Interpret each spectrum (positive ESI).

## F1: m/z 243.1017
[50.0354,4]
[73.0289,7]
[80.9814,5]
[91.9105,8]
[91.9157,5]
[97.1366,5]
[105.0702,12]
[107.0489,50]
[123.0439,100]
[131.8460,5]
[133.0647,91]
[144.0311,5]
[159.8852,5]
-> Ion formula C15H15O3+; adduct and structure open. Likely class: Isoflavonoids. RT = 197 s

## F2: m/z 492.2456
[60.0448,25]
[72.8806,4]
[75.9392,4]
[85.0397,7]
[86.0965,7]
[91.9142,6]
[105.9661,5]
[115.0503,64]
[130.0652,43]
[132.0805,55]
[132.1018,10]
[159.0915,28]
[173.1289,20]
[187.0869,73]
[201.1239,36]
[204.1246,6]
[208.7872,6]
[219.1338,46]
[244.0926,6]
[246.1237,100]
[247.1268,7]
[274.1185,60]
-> C23H34N5O7+; most likely C23H33N5O7 as [M+H]+. No structure assigned. Likely class: Polypeptides. RT = 193 s.
Candidates for C23H33N5O7 [M+H]+, with the chance of each: CC(C)CC(NC(=O)C(CO)NC(=O)C(Cc1c[nH]c2ccccc12)NC(=O)C(N)CO)C(=O)O (in silico) 11% | CCC(C)C(NC(=O)C(CO)NC(=O)C(Cc1c[nH]c2ccccc12)NC(=O)C(N)CO)C(=O)O (in silico) 4% | other 85%

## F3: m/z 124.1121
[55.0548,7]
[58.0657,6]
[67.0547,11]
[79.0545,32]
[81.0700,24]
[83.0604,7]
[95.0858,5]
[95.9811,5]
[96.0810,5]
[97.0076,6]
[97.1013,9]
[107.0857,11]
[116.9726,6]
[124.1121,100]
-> Ion formula C8H14N+; adduct and structure open. RT = 155 s

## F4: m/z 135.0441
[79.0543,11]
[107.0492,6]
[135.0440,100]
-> Ion formula C8H7O2+; adduct and structure open. RT = 144 s.
Candidates, with the chance of each: Mandelic acid, O=C(O)C(O)c1ccccc1 as [M+H-H2O]+ 23% | 6-Methylsalicylic acid, Cc1cccc(O)c1C(=O)O as [M+H-H2O]+ 4% | Phthalaldehyde, O=Cc1ccccc1C=O as [M+H]+ 4% | 4-Methylsalicylic acid, Cc1ccc(C(=O)O)c(O)c1 as [M+H-H2O]+ 4% | Phthalide, O=C1OCc2ccccc21 as [M+H]+ 3% | other 62%

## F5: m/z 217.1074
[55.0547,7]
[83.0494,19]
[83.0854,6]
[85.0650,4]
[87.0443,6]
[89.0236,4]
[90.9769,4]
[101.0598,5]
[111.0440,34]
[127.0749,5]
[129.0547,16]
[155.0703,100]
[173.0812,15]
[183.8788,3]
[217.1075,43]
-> C10H17O5+; most likely C10H16O5 as [M+H]+. No structure assigned. RT = 165 s.
Candidates, with the chance of each: Lactone G (AA-DEG), O=C1CCCCC(=O)OCCOCCO1 as [M+H]+ 30% | bis(2-hydroxyethyl) hexanedioate, O=C(CCCCC(=O)OCCO)OCCO as [M+H-H2O]+ 14% | other 56%

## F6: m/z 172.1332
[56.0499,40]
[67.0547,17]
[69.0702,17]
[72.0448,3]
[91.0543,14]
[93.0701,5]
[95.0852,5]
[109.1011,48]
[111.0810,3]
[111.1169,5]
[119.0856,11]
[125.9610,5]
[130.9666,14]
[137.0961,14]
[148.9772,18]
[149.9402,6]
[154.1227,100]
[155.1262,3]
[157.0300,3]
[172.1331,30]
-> C9H18NO2+; most likely C9H17NO2 as [M+H]+. No structure assigned. RT = 158 s

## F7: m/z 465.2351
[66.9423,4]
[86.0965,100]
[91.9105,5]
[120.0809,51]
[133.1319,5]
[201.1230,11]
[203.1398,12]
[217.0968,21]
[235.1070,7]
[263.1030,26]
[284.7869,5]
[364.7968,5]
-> C22H33N4O7+; most likely C22H32N4O7 as [M+H]+. No structure assigned. RT = 173 s.
Candidates for C22H32N4O7 [M+H]+, with the chance of each: CC(C)CC(NC(=O)C(CC(=O)O)NC(=O)C(N)Cc1ccccc1)C(=O)NC(C)C(=O)O (in silico) 16% | CCC(C)C(NC(=O)C(CC(=O)O)NC(=O)C(N)Cc1ccccc1)C(=O)NC(C)C(=O)O (in silico) 4% | other 80%

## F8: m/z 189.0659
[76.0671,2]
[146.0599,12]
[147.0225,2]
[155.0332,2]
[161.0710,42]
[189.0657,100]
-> C10H9N2O2+; most likely C10H8N2O2 as [M+H]+. No structure assigned. RT = 161 s.
Candidates for C10H8N2O2 [M+H]+, with the chance of each: 2,5-dihydro-[1,2]oxazolo[5,4-c]quinolin-1-ol, OC1=C2C(=CNc3ccccc32)ON1 11% | other 89%

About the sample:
Species: Mus musculus
Mass spectrometer: Q Exactive
Preparation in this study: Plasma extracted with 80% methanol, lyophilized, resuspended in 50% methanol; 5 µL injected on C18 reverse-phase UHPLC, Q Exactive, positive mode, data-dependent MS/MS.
Setting: chronic disruption of rhythms
Treatment: vehicle (borate-buffered saline)
Latitude and longitude as deposited: 40.10 N, 107.25 W
Strain: C57BL/6N
Method: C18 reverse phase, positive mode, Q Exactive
Social defeat: no (home cage control)
Time: day 64
Material: blood plasma
Title: ONR Primary - plasma
Accession: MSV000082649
